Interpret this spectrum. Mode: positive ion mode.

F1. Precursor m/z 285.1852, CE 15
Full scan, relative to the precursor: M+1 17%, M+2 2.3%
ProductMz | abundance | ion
105.0705 | 330 | C8H9+
117.0706 | 295 | C9H9+
131.0864 | 398 | C10H11+
141.0697 | 438 | C11H9+
143.0858 | 575 | C11H11+
155.0857 | 644 | C12H11+
169.1012 | 517 | C13H13+
183.1176 | 756 | C14H15+
239.1801 | 1000 | C18H23+
285.1836 | 608 | C19H25O2+ precursor
Call: Ion formula C19H25O2+; adduct and structure open. It comes off at 278 s.

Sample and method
Mass spectrometer: Waters SYNAPT G2-S
